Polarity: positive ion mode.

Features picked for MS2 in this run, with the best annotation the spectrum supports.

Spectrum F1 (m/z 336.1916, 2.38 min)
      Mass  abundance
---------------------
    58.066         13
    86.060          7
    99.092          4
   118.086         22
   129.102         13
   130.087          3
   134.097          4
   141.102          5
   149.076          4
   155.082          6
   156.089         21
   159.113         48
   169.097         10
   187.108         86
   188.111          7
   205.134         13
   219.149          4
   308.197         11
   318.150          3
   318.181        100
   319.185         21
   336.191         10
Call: Ion C17H26N3O4+, likely [M+H]+ of C17H25N3O4; structure open. Estimated probability 0.83.

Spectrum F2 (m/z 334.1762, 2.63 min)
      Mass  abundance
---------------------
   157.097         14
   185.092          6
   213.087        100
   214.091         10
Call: Ion C17H24N3O4+, likely [M+H]+ of C17H23N3O4; structure open. Likely class: Carboxylic acids and derivatives. Estimated probability 0.98.

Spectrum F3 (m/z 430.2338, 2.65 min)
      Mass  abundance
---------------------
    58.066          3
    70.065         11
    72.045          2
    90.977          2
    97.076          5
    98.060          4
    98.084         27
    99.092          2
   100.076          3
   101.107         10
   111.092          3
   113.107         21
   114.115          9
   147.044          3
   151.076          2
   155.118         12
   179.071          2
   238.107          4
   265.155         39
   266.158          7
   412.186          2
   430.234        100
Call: Ion C23H32N3O5+, likely [M+H]+ of C23H31N3O5; structure open. Estimated probability 0.95.

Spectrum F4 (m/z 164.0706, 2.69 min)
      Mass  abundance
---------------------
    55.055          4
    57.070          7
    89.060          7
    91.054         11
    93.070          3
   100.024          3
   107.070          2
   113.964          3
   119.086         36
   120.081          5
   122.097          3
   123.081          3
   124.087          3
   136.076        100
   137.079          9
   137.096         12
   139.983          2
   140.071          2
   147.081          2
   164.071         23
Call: The ion is C9H10NO2+. Estimated probability 1.00.
Possible structures for C9H11NO3 [M+H-H2O]+ (probability): 0.15 Tyrosine, NC(Cc1ccc(O)cc1)C(=O)O; 0.85 other

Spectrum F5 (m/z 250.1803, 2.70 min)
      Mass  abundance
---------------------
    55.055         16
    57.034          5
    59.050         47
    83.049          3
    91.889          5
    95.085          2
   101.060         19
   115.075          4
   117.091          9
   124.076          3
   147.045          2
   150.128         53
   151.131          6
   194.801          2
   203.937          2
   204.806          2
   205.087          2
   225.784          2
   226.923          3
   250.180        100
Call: Main product ions: 150.128 C10H16N+, 101.060 C5H9O2+, 59.050 C3H7O+, 55.055 C4H7+. The ion is C15H24NO2+. Estimated probability 1.00.

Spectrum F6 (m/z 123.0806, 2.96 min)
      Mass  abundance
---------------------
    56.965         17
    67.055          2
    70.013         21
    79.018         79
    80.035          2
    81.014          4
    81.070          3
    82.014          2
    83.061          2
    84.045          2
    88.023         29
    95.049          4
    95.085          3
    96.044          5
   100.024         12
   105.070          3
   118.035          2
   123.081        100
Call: Assigned ions: 95.049 C6H7O+, 81.070 C6H9+, 79.018 C5H3O+. Ion C8H11O+, likely [M+H]+ of C8H10O; structure open. Estimated probability 0.99.

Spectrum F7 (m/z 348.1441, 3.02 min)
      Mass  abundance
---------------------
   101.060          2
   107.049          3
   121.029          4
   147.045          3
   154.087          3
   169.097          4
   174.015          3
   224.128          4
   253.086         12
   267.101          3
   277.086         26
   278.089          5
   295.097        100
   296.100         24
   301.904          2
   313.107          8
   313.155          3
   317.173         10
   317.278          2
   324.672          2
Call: Ion C18H22NO6+, likely [M+NH4]+ of C18H18O6; structure open. Estimated probability 0.96.
Possible structures for C18H18O6 [M+NH4]+ (probability): 0.09 O=C(O)CCc1ccc(Oc2cc(CCC(=O)O)ccc2O)cc1; 0.08 O=C(O)CCc1ccc(O)c(-c2cc(CCC(=O)O)ccc2O)c1; 0.03 O=C(O)CC(c1cccc(O)c1)C(CC(=O)O)c1cccc(O)c1 (in silico); 0.80 other

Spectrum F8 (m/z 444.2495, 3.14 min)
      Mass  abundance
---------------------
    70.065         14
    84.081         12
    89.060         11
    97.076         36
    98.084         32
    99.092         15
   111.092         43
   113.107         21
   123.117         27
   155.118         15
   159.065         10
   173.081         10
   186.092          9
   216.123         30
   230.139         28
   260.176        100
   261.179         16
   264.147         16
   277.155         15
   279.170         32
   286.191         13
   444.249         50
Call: Ion C24H34N3O5+, likely [M+H]+ of C24H33N3O5; structure open. Estimated probability 0.86.
Possible structures for C24H33N3O5 [M+H]+ (probability): 0.22 COc1ccccc1OCC(O)C[N+]1([O-])CCN(CC(=O)Nc2c(C)cccc2C)CC1; 0.03 COc1ccccc1OCC(O)CN1CC[N+]([O-])(CC(=O)Nc2c(C)cccc2C)CC1; 0.75 other

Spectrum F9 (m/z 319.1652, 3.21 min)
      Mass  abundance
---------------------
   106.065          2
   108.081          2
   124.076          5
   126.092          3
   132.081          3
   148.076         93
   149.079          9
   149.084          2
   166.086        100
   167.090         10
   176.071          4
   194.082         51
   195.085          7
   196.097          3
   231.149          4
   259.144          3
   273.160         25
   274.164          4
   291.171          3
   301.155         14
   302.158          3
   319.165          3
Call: Peaks explained: 194.082 C10H12NO3+, 166.086 C9H12NO2+, 148.076 C9H10NO+. Ion C17H23N2O4+, likely [M+H]+ of C17H22N2O4; structure open. Estimated probability 0.96.

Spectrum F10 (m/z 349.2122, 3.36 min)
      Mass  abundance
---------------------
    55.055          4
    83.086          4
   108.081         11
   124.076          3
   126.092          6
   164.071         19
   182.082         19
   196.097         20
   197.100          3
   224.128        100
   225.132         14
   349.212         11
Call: Tentative composition C19H29N2O4+. This ion alone may not settle the call. Estimated probability 0.66.

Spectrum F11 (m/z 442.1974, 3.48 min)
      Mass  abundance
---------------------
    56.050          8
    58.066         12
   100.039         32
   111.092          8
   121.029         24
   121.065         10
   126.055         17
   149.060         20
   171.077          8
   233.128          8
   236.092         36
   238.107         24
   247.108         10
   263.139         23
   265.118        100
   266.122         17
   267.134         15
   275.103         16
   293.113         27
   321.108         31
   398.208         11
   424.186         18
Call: Fragment formulas: 321.108 C15H17N2O6+, 265.118 C13H17N2O4+, 236.092 C12H14NO4+, 100.039 C4H6NO2+. Ion C23H28N3O6+, likely [M+H]+ of C23H27N3O6; structure open. Estimated probability 0.80.

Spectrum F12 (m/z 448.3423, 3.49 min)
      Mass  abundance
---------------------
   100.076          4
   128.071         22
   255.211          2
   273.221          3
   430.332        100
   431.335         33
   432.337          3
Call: The ion is C27H46NO4+. Likely class: Steroids and steroid derivatives. Estimated probability 1.00.

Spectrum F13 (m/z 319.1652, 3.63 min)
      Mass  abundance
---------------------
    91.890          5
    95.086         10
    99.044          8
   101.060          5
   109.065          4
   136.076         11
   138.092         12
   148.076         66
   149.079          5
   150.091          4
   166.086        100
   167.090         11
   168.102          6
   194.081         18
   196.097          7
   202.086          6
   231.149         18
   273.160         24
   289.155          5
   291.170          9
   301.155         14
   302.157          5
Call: The ion is C17H23N2O4+. Estimated probability 0.99.

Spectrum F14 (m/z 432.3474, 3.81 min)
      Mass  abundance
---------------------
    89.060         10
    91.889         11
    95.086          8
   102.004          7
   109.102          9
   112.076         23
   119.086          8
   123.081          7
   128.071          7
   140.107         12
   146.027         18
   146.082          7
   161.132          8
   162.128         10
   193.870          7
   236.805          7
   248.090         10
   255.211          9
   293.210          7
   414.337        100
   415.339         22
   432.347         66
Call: The ion is C27H46NO3+. Estimated probability 0.98.

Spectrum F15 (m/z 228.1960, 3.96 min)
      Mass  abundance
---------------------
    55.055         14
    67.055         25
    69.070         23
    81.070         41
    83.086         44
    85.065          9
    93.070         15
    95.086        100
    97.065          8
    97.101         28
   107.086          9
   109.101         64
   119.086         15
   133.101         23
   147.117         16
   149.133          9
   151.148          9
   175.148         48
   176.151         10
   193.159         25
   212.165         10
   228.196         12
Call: The ion is C13H26NO2+. Likely class: Fatty Acyls. Estimated probability 1.00.

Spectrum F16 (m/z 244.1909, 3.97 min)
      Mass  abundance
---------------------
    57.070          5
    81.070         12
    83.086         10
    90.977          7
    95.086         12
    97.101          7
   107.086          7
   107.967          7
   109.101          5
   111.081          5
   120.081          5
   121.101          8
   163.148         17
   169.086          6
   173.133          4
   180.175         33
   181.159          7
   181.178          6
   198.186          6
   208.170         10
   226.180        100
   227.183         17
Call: Ion C13H26NO3+, likely [M+H]+ of C13H25NO3; structure open. Likely class: Fatty Acyls. Estimated probability 0.96.
Possible structures for C13H25NO3 [M+H]+ (probability): 0.21 13-amino-13-oxotridecanoic acid, NC(=O)CCCCCCCCCCCC(=O)O (in silico); 0.79 other

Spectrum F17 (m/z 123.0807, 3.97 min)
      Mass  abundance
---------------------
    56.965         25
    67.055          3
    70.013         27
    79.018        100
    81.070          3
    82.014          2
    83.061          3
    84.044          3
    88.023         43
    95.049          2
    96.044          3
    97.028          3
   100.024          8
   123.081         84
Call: Ion C8H11O+, likely [M+H]+ of C8H10O; structure open. Estimated probability 0.99.

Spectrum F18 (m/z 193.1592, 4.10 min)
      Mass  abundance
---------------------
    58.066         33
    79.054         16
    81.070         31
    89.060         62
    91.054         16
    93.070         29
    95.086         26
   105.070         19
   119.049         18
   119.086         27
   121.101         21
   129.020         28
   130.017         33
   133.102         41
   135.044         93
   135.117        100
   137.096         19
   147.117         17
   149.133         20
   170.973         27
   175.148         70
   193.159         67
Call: Fragment formulas: 175.148 C13H19+, 135.117 C10H15+, 133.102 C10H13+, 81.070 C6H9+. The ion is C13H21O+. Likely class: Prenol lipids. Estimated probability 1.00.
Possible structures (probability): 0.15 Ionone, CC(=O)C=CC1C(C)=CCCC1(C)C as [M+H]+; 0.03 4-(6,6-dimethyl-2-bicyclo[3.1.1]hept-2-enyl)butan-2-one, CC(=O)CCC1=CCC2CC1C2(C)C as [M+H]+; 0.03 C=C1CCC(O)C(C)(C)C1CCC(C)=O as [M+H-H2O]+; 0.79 other

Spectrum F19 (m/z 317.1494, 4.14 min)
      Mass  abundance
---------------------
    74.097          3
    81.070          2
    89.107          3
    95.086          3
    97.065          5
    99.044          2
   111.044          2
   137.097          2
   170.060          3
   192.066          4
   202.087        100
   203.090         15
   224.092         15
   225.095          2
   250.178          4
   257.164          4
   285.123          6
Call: Ion C17H21N2O4+, likely [M+H]+ of C17H20N2O4; structure open. Estimated probability 0.96.
Possible structures for C17H20N2O4 [M+H]+ (probability): 0.52 COC(=O)C1=C(C)NC(C)=C(C(=O)OC)C1c1ccccc1N; 0.48 other

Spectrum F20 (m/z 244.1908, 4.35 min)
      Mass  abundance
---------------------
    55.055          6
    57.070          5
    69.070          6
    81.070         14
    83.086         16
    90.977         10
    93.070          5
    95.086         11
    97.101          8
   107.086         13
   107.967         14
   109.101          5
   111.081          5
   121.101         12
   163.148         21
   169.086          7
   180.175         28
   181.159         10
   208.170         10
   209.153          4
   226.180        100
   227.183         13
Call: Ion C13H26NO3+, likely [M+H]+ of C13H25NO3; structure open. Likely class: Fatty Acyls. Estimated probability 0.95.
Possible structures for C13H25NO3 [M+H]+ (probability): 0.21 13-amino-13-oxotridecanoic acid, NC(=O)CCCCCCCCCCCC(=O)O (in silico); 0.79 other

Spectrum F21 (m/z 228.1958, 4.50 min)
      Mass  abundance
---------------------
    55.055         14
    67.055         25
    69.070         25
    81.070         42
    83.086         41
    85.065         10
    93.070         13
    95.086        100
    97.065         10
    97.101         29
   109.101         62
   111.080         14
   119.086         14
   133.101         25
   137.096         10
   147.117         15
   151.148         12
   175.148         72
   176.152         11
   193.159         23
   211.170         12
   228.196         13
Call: Fragments: 175.148 C13H19+, 95.086 C7H11+. The ion is C13H26NO2+. Likely class: Fatty Acyls. Estimated probability 1.00.

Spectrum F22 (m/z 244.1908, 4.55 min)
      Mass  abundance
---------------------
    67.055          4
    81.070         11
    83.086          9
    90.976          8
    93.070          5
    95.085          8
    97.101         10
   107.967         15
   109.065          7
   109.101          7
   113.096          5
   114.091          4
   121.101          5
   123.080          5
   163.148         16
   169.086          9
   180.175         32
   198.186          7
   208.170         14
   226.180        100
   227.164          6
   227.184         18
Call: Ion C13H26NO3+, likely [M+H]+ of C13H25NO3; structure open. Likely class: Fatty Acyls. Estimated probability 0.94.
Possible structures for C13H25NO3 [M+H]+ (probability): 0.21 13-amino-13-oxotridecanoic acid, NC(=O)CCCCCCCCCCCC(=O)O (in silico); 0.79 other

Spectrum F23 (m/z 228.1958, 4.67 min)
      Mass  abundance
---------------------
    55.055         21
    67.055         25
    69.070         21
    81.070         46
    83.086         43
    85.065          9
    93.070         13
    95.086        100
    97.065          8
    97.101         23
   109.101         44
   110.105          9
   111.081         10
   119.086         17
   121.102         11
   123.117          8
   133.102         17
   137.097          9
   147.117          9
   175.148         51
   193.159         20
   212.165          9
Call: Main product ions: 175.148 C13H19+, 109.101 C8H13+, 95.086 C7H11+, 83.086 C6H11+, 81.070 C6H9+, 67.055 C5H7+. The ion is C13H26NO2+. Likely class: Fatty Acyls. Estimated probability 1.00.

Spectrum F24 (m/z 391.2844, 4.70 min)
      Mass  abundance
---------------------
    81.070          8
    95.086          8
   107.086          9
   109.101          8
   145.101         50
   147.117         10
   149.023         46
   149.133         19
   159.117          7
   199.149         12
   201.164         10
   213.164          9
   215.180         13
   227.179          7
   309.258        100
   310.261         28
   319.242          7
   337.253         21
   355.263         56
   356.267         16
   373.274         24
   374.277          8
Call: [M+H]+ of 12-Ketolithocholic acid (C24H38O4); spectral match. CC(CCC(=O)O)C1CCC2C3CCC4CC(O)CCC4(C)C3CC(=O)C12C. (Steroids and steroid derivatives)

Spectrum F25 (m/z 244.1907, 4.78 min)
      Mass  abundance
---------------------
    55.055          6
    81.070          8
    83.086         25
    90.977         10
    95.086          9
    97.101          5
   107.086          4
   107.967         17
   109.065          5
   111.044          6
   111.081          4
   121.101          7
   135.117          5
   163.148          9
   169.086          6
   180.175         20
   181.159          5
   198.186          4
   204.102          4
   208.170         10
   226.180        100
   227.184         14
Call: Ion C13H26NO3+, likely [M+H]+ of C13H25NO3; structure open. Likely class: Fatty Acyls. Estimated probability 0.94.
Possible structures for C13H25NO3 [M+H]+ (probability): 0.21 13-amino-13-oxotridecanoic acid, NC(=O)CCCCCCCCCCCC(=O)O (in silico); 0.79 other
